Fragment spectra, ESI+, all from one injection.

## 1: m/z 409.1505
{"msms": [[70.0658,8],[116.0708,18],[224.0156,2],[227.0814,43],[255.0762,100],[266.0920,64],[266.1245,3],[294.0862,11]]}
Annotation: Not annotated. Eluted at 4.0 min.

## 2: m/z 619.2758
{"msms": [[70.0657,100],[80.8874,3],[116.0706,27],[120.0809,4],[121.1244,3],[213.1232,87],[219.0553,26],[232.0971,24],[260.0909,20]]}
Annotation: Unknown. Eluted at 4.1 min.

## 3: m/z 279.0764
{"msms": [[69.0703,6],[89.9027,3],[104.9392,3],[108.0802,3],[136.1121,4],[140.0700,6],[151.0406,4],[205.0760,36,"C14H9N2+ loss of C2H2O3"],[211.0711,4],[233.0710,46,"C15H9N2O+ loss of CH2O2"],[251.0813,100,"C15H11N2O2+ loss of CO"],[279.0767,57,"precursor"]]}
Annotation: C16H11N2O3+; most likely C16H10N2O3 as [M+H]+. No structure assigned. (p = 0.98). Eluted at 4.1 min.
Chance of each structure for C16H10N2O3 [M+H]+: 1-(furan-3-yl)-9H-pyrido[3,4-b]indole-3-carboxylic acid, O=C(O)c1cc2c([nH]c3ccccc32)c(-c2ccoc2)n1: 0.24 | Dehydroxymethylflazine, O=C(O)c1cc2c([nH]c3ccccc32)c(-c2ccco2)n1: 0.23 | O=C(O)C(=O)c1c[nH]c2c1ccc1c3ccccc3[nH]c12: 0.04 | 11-oxo-5,10-dihydroindolo[3,2-b]quinoline-9-carboxylic acid, O=C(O)c1cccc2c1[nH]c1c(=O)c3ccccc3[nH]c12: 0.03 | not listed: 0.46

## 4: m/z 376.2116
{"msms": [[67.0549,8,"C5H7+"],[69.0705,2],[74.0974,3],[79.0546,2],[81.0704,11,"C6H9+"],[83.0862,2],[91.0545,4,"C7H7+"],[93.0702,5,"C7H9+"],[107.0859,5,"C8H11+"],[119.0496,5,"C8H7O+"],[121.1018,2],[123.0439,4,"C7H7O2+"],[135.1166,3],[136.0756,100,"C8H10NO+"],[147.0438,3],[149.1326,5,"C11H17+"],[155.0320,2],[159.1164,3],[165.0547,39,"C9H9O3+"],[182.0811,51,"C9H12NO3+ loss of C12H18O2"],[206.9408,2],[292.2278,2],[321.3082,2],[330.1618,3],[330.2060,8,"C20H28NO3+ loss of CH2O2"]]}
Annotation: C21H30NO5+; most likely C21H29NO5 as [M+H]+. No structure assigned. Likely class: Carboxylic acids and derivatives. (p = 0.81). Eluted at 4.1 min.

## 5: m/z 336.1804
{"msms": [[67.0548,17,"C5H7+"],[91.0546,4,"C7H7+"],[95.0497,2,"C6H7O+"],[109.1015,19],[119.0496,5,"C8H7O+"],[120.0810,5],[123.0442,6,"C7H7O2+"],[136.0757,100,"C8H10NO+"],[147.0439,5,"C9H7O2+ loss of C9H19NO3"],[159.0673,2],[165.0546,42,"C9H9O3+ loss of C9H17NO2"],[173.1173,4],[182.0812,51,"C9H12NO3+ loss of C9H14O2"],[248.1274,3],[290.1743,4],[303.3242,3]]}
Annotation: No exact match. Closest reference: FA 10:1 amide of tyrosine ([M+H]+ 334.2013), shifted by +1.9793 (+O -CH2). So [M+H]+ of C18H25NO5. The scaffold is a hypothesis. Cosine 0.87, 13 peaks. Eluted at 4.1 min.

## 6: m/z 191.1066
{"msms": [[53.0392,2,"C4H5+ loss of C8H10O2"],[55.0184,2,"C3H3O+ loss of C9H12O"],[67.0547,3,"C5H7+ loss of C7H8O2"],[79.0548,32,"C6H7+ loss of C6H8O2"],[81.0338,3,"C5H5O+ loss of C7H10O"],[81.0703,4,"C6H9+ loss of C6H6O2"],[83.0131,2,"C4H3O2+ loss of C8H12"],[91.0545,3,"C7H7+ loss of C5H8O2"],[93.0703,5,"C7H9+ loss of C5H6O2"],[95.0496,10,"C6H7O+ loss of C6H8O"],[95.0859,9,"C7H11+ loss of C5H4O2"],[97.0287,2,"C5H5O2+ loss of C7H10"],[106.0417,2],[107.0495,40,"C7H7O+ loss of C5H8O"],[107.0859,2,"C8H11+ loss of C4H4O2"],[109.0287,20,"C6H5O2+ loss of C6H10"],[116.9665,2],[117.0701,12,"C9H9+ loss of C3H6O2"],[121.0649,4,"C8H9O+ loss of C4H6O"],[123.0441,2,"C7H7O2+ loss of C5H8"],[134.0364,7,"C8H6O2+•"],[135.0443,12,"C8H7O2+ loss of C4H8"],[139.9819,3],[149.0596,2,"C9H9O2+ loss of C3H6"],[163.1116,3,"C11H15O+ loss of CO"],[167.9770,4],[173.0598,2],[191.1066,100,"precursor"]]}
Annotation: Ion formula C12H15O2+; adduct and structure open. (p = 0.99). Eluted at 4.1 min.

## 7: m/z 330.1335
{"msms": [[67.0547,6,"C5H7+"],[69.0705,39,"C5H9+"],[83.0133,3],[86.0969,48,"C5H12N+"],[91.0544,5,"C7H7+"],[97.0648,3],[109.1011,4],[115.0543,4,"C9H7+"],[117.0699,7,"C9H9+"],[120.0805,6,"C8H10N+"],[143.0485,6,"C10H7O+ loss of C8H13NO4"],[161.0596,25,"C10H9O2+ loss of C8H11NO3"],[170.0604,3],[171.0438,9,"C11H7O2+ loss of C7H13NO3"],[173.0593,6,"C11H9O2+ loss of C7H11NO3"],[173.1164,4],[188.0704,12,"C11H10NO2+ loss of C7H10O3"],[189.0544,17,"C11H9O3+ loss of C7H11NO2"],[200.0705,100,"C12H10NO2+ loss of C6H10O3"],[214.0862,11,"C13H12NO2+ loss of C5H8O3"],[216.0657,94,"C12H10NO3+ loss of C6H10O2"],[219.0647,26,"C12H11O4+ loss of C6H9NO"],[228.0652,4,"C13H10NO3+ loss of C5H10O2"],[238.1221,4],[256.1317,7],[284.1271,12],[302.1054,3],[303.3245,4]]}
Annotation: Ion formula C18H20NO5+; adduct and structure open. (p = 1.00). Eluted at 4.1 min.

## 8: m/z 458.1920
{"msms": [[70.0657,30,"C4H8N+"],[72.0813,8,"C4H10N+"],[74.0970,17,"C4H12N+"],[86.0970,4,"C5H12N+"],[116.0708,79,"C5H10NO2+"],[136.0755,25,"C8H10NO+"],[165.0550,5,"C9H9O3+"],[168.1024,5,"C9H14NO2+"],[182.0813,6,"C9H12NO3+"],[216.1019,68,"C13H14NO2+"],[227.0809,7],[229.0610,4],[244.0682,5],[244.0965,75,"C14H14NO3+"],[251.0818,6,"C15H11N2O2+"],[255.0758,10],[263.0825,5,"C16H11N2O2+ loss of C7H17NO5"],[279.0752,4],[281.0922,7,"C16H13N2O3+ loss of C7H15NO4"],[291.0764,12],[299.1015,18],[309.0868,100,"C17H13N2O4+ loss of C6H15NO3"],[315.1709,12,"C18H23N2O3+ loss of C5H5NO4"],[327.0966,31],[392.1615,7,"C22H22N3O4+ loss of CH6O3"],[394.1754,12],[412.1845,8],[440.1822,26,"C23H26N3O6+ loss of H2O"]]}
Annotation: C23H28N3O7+; most likely C23H27N3O7 as [M+H]+. No structure assigned. (p = 0.96). Eluted at 4.1 min.

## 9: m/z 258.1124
{"msms": [[50.9944,3],[57.0339,4,"C3H5O+"],[80.0499,7,"C5H6N+ loss of C10H10O3"],[91.0548,17,"C7H7+ loss of C8H9NO3"],[103.0542,5,"C8H7+ loss of C7H9NO3"],[105.0698,3],[107.0497,3],[111.1359,3],[131.0488,4,"C9H7O+ loss of C6H9NO2"],[136.0753,10,"C8H10NO+ loss of C7H6O2"],[144.0803,5,"C10H10N+ loss of C5H6O3"],[145.0643,3],[153.0699,3],[168.0803,10,"C12H10N+ loss of C3H6O3"],[170.0964,100,"C12H12N+ loss of C3H4O3"],[184.1115,4],[190.0873,3],[202.9995,3],[212.1069,50,"C14H14NO+ loss of CH2O2"],[212.1427,8],[216.1018,53,"C13H14NO2+ loss of C2H2O"],[231.2049,3],[258.1127,4,"precursor"]]}
Annotation: C15H16NO3+; most likely C15H15NO3 as [M+H]+. No structure assigned. (p = 0.97). Eluted at 4.1 min.
Chance of each structure for C15H15NO3 [M+H]+: CC(=O)c1cccn1C(Cc1ccccc1)C(=O)O (in silico): 0.21 | 2-(1-benzylpyrrol-3-yl)-3-oxobutanoic acid, CC(=O)C(C(=O)O)c1ccn(Cc2ccccc2)c1: 0.03 | not listed: 0.76

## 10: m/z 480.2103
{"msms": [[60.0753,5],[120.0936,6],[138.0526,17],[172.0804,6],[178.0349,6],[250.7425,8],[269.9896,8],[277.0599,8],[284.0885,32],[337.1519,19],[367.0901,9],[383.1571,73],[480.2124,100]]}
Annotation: Unassigned. Eluted at 4.1 min.

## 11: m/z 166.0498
{"msms": [[65.0390,3],[67.0421,4],[67.0547,4],[80.0498,5,"C5H6N+ loss of C3H2O3"],[82.0656,55,"C5H8N+ loss of C3O3"],[92.0498,2],[93.0576,10,"C6H7N+•"],[93.0703,3],[94.0655,18,"C6H8N+ loss of C2O3"],[96.0446,3],[108.0448,4,"C6H6NO+ loss of C2H2O2"],[110.0603,97,"C6H8NO+ loss of C2O2"],[115.9644,6],[116.9724,8],[120.0448,3],[120.0810,50],[121.0427,4],[121.0521,31,"C7H7NO+•"],[122.0602,10,"C7H8NO+ loss of CO2"],[124.0865,3],[133.9745,4],[138.0549,89,"C7H8NO2+ loss of CO"],[142.9659,2],[148.0382,4],[166.0498,100,"precursor"]]}
Annotation: Ion formula C8H8NO3+; adduct and structure open. (p = 1.00). Eluted at 4.2 min.

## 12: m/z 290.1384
{"msms": [[57.0705,14,"C4H9+"],[85.0651,3],[108.0811,3],[117.0698,5,"C9H9+ loss of C7H11NO4"],[145.0649,3],[150.0911,3],[192.0655,4,"C10H10NO3+ loss of C6H10O"],[206.0811,100,"C11H12NO3+ loss of C5H8O"],[220.0105,16],[232.2512,2],[234.0768,5,"C12H12NO4+ loss of C4H8"],[244.1330,4],[248.1275,4],[249.2662,2],[272.1294,4],[290.1386,81,"precursor"]]}
Annotation: C16H20NO4+; most likely C16H19NO4 as [M+H]+. No structure assigned. (p = 0.88). Eluted at 4.2 min.

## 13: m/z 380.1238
{"msms": [[206.0844,5],[235.0857,3],[251.0812,6,"C15H11N2O2+ loss of C5H7NO3"],[263.0813,100,"C16H11N2O2+ loss of C4H7NO3"],[279.0762,2],[281.0920,40,"C16H13N2O3+ loss of C4H5NO2"],[309.0867,49,"C17H13N2O4+ loss of C3H5NO"],[334.1180,2],[362.1132,3],[380.1234,11,"precursor"]]}
Annotation: C20H18N3O5+; most likely C20H17N3O5 as [M+H]+. No structure assigned. (p = 0.99). Eluted at 4.2 min.
Chance of each structure for C20H17N3O5 [M+H]+: CC(NC(=O)c1cc2c([nH]c3ccccc32)c(-c2ccc(CO)o2)n1)C(=O)O (in silico): 0.20 | not listed: 0.80

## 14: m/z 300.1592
{"msms": [[69.0706,8,"C5H9+"],[141.0697,6,"C11H9+ loss of C7H13NO3"],[143.0847,3],[156.0809,25,"C11H10N+ loss of C7H12O3"],[157.0884,6],[158.0963,4,"C11H12N+ loss of C7H10O3"],[167.0728,5],[168.0808,24,"C12H10N+ loss of C6H12O3"],[169.0640,3],[170.0966,22,"C12H12N+ loss of C6H10O3"],[180.0805,4,"C13H10N+ loss of C5H12O3"],[182.0968,3,"C13H12N+ loss of C5H10O3"],[184.0755,6,"C12H10NO+ loss of C6H12O2"],[184.1118,8,"C13H14N+ loss of C5H8O3"],[185.0835,59,"C12H11NO+•"],[186.0917,12,"C12H12NO+ loss of C6H10O2"],[194.0965,8,"C14H12N+ loss of C4H10O3"],[198.0914,39,"C13H12NO+ loss of C5H10O2"],[212.1069,10,"C14H14NO+ loss of C4H8O2"],[226.1588,19,"C16H20N+ loss of C2H2O3"],[230.1174,2],[236.1429,6,"C17H18N+ loss of CH2O2 + H2O"],[254.1234,2],[254.1537,77,"C17H20NO+ loss of CH2O2"],[272.1639,5],[282.0579,3],[282.1497,8,"C18H20NO2+ loss of H2O"],[300.1591,100,"precursor"]]}
Annotation: Ion formula C18H22NO3+; adduct and structure open. (p = 1.00). Eluted at 4.2 min.

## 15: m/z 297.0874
{"msms": [[61.9057,3],[91.0576,6],[133.0646,9,"C9H9O+ loss of C7H4N2O3"],[168.0810,5,"C12H10N+ loss of C4H3NO4"],[180.0809,23,"C13H10N+ loss of C3H3NO4"],[195.0913,10,"C13H11N2+ loss of C3H2O4"],[196.0756,4,"C13H10NO+ loss of C3H3NO3"],[197.1072,11,"C13H13N2+ loss of C3O4"],[205.0755,4,"C14H9N2+ loss of C2H4O4"],[208.0748,10],[223.0866,58,"C14H11N2O+ loss of C2H2O3"],[224.0704,5,"C14H10NO2+ loss of C2H3NO2"],[225.0437,4],[225.1019,8,"C14H13N2O+ loss of C2O3"],[241.0970,11,"C14H13N2O2+ loss of C2O2"],[251.0812,83,"C15H11N2O2+ loss of CH2O2"],[252.0660,9,"C15H10NO3+ loss of CH3NO"],[266.9978,8],[281.0522,5],[283.0298,30],[297.0869,100,"precursor"]]}
Annotation: Ion formula C16H13N2O4+; adduct and structure open. (p = 0.97). Eluted at 4.2 min.

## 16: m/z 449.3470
{"msms": [[57.0706,75,"C4H9+"],[67.0549,70,"C5H7+"],[69.0705,31,"C5H9+"],[71.0862,21,"C5H11+"],[79.0548,33,"C6H7+"],[81.0704,100,"C6H9+"],[83.0861,31,"C6H11+"],[91.0547,40,"C7H7+"],[93.0703,48,"C7H9+"],[95.0859,85,"C7H11+"],[105.0702,40,"C8H9+"],[107.0859,39,"C8H11+"],[109.1014,47,"C8H13+"],[119.0857,49,"C9H11+"],[121.1014,59,"C9H13+"],[127.1117,26,"C8H15O+"],[131.0857,37,"C10H11+"],[133.1012,57,"C10H13+"],[135.1168,33,"C10H15+"],[145.1010,27,"C11H13+"],[147.1169,75,"C11H15+"],[161.1326,26,"C12H17+"],[169.1586,28,"C11H21O+"],[183.1743,27,"C12H23O+"],[185.1327,29,"C14H17+"],[199.1485,26,"C15H19+"],[341.2841,29],[359.2939,66]]}
Annotation: Ion formula C24H49O7+; adduct and structure open. Another ion of the same compound would help confirm this. (p = 0.93). Eluted at 4.2 min.

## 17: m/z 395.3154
{"msms": [[55.0548,17,"C4H7+"],[57.0706,73,"C4H9+"],[67.0548,64,"C5H7+"],[69.0702,28,"C5H9+"],[71.0862,29,"C5H11+"],[79.0550,25,"C6H7+"],[81.0704,100,"C6H9+"],[83.0859,23,"C6H11+"],[91.0544,38,"C7H7+"],[93.0705,39,"C7H9+"],[95.0858,77,"C7H11+"],[105.0702,31,"C8H9+"],[107.0857,33,"C8H11+"],[109.1012,38,"C8H13+"],[119.0859,40,"C9H11+"],[121.1013,49,"C9H13+"],[123.1166,18,"C9H15+"],[131.0848,22],[133.1011,51,"C10H13+"],[135.1169,29,"C10H15+"],[145.1005,23,"C11H13+"],[147.1167,50,"C11H15+"],[157.1006,16,"C12H13+"],[169.1584,34,"C11H21O+"],[183.1739,30,"C12H23O+"],[185.1331,28,"C14H17+"],[199.1485,20,"C15H19+ loss of C9H24O4"],[359.2943,28,"C24H39O2+ loss of 2 H2O"]]}
Annotation: Ion formula C24H43O4+; adduct and structure open. (p = 0.98). Eluted at 4.2 min.

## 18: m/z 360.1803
{"msms": [[69.0704,12,"C5H9+"],[73.0289,10,"C3H5O2+"],[74.0970,10,"C4H12N+"],[103.0392,41,"C4H7O3+"],[155.0729,22,"C11H9N+•"],[156.0810,21,"C11H10N+"],[168.0806,32,"C12H10N+ loss of C8H16O5"],[170.0968,15,"C12H12N+ loss of C8H14O5"],[180.0809,11,"C13H10N+ loss of C7H16O5"],[181.0886,10,"C13H11N+•"],[182.0962,15,"C13H12N+ loss of C7H14O5"],[185.0836,15,"C12H11NO+•"],[198.0909,13,"C13H12NO+ loss of C7H14O4"],[212.1429,12,"C15H18N+ loss of C5H8O5"],[214.0863,37,"C13H12NO2+ loss of C7H14O3"],[218.8020,18],[224.1434,23,"C16H18N+ loss of C4H8O5"],[254.1540,40,"C17H20NO+ loss of C3H6O4"],[258.1483,26],[270.1486,100,"C17H20NO2+ loss of C3H6O3"],[282.1488,62,"C18H20NO2+ loss of C2H6O3"],[296.1640,33],[300.1594,62,"C18H22NO3+ loss of C2H4O2"],[312.1595,10,"C19H22NO3+ loss of CH4O2"],[314.1753,28,"C19H24NO3+ loss of CH2O2"],[324.1591,13,"C20H22NO3+ loss of 2 H2O"],[342.1692,10],[360.1819,30,"precursor"]]}
Annotation: C20H26NO5+; most likely C20H25NO5 as [M+H]+. No structure assigned. (p = 0.98). Eluted at 4.2 min.

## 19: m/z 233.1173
{"msms": [[59.0497,4],[68.9977,18,"C3HO2+ loss of C11H16O"],[83.0494,3],[87.0080,3],[91.0546,10,"C7H7+ loss of C7H10O3"],[105.0701,5,"C8H9+ loss of C6H8O3"],[111.0443,100,"C6H7O2+ loss of C8H10O"],[129.0700,6,"C10H9+ loss of C4H8O3"],[131.0490,3],[131.0856,2],[133.0647,2],[141.0694,2],[143.0859,5,"C11H11+ loss of C3H6O3"],[155.0491,7,"C11H7O+ loss of C3H10O2"],[157.0639,3],[159.1167,2],[169.1012,11,"C13H13+ loss of CH2O2 + H2O"],[173.0592,3],[173.0956,3],[187.1115,6,"C13H15O+ loss of CH2O2"],[197.0956,3],[215.1064,3],[218.9204,8],[233.1170,22,"precursor"]]}
Annotation: Ion formula C14H17O3+; adduct and structure open. (p = 1.00). Eluted at 4.2 min.

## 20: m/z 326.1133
{"msms": [[86.0966,2],[132.0812,2],[144.0442,3],[181.0763,6,"C12H9N2+ loss of C5H7NO4"],[209.0705,3],[220.2088,7],[227.0814,100,"C13H11N2O2+ loss of C4H5NO2"],[228.1382,11],[255.0762,69,"C14H11N2O3+ loss of C3H5NO"],[256.1328,9],[280.1063,4],[326.1134,4,"precursor"]]}
Annotation: C17H16N3O4+; most likely C17H15N3O4 as [M+H]+. No structure assigned. Likely class: Harmala alkaloids. (p = 0.99). Eluted at 4.3 min.
Chance of each structure for C17H15N3O4 [M+H]+: CC(=O)c1nc(C(=O)NC(C)C(=O)O)cc2c1[nH]c1ccccc12 (in silico): 0.21 | not listed: 0.79

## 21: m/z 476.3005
{"msms": [[55.0183,3],[55.0547,4,"C4H7+"],[67.0549,3],[69.0703,7,"C5H9+"],[74.0967,3],[79.0550,2],[81.0705,5,"C6H9+"],[83.0856,3],[87.0408,3],[91.0543,3],[93.0702,3],[95.0859,3],[107.0857,2],[109.1012,4,"C8H13+"],[119.0492,8,"C8H7O+"],[119.0857,5,"C9H11+"],[123.0444,6,"C7H7O2+"],[136.0757,100,"C8H10NO+"],[147.0436,3],[165.0547,31,"C9H9O3+"],[182.0814,37,"C9H12NO3+"],[190.9738,2],[277.2152,6],[290.1741,4],[356.6730,3],[395.1084,2],[412.2825,4],[426.4622,2]]}
Annotation: C27H42NO6+; most likely C27H41NO6 as [M+H]+. No structure assigned. (p = 0.96). Eluted at 4.3 min.

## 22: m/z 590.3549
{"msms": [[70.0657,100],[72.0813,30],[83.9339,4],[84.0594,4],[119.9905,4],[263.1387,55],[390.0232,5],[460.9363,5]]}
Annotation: Unknown. Eluted at 4.3 min.

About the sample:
Organisms in the study include: Botrytis cinerea, Bacillus subtilis
Mass spectrometer: Q Exactive HF
Method: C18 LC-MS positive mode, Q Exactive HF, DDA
Dataset: Botrytis-Bacillus - Interaction
MassIVE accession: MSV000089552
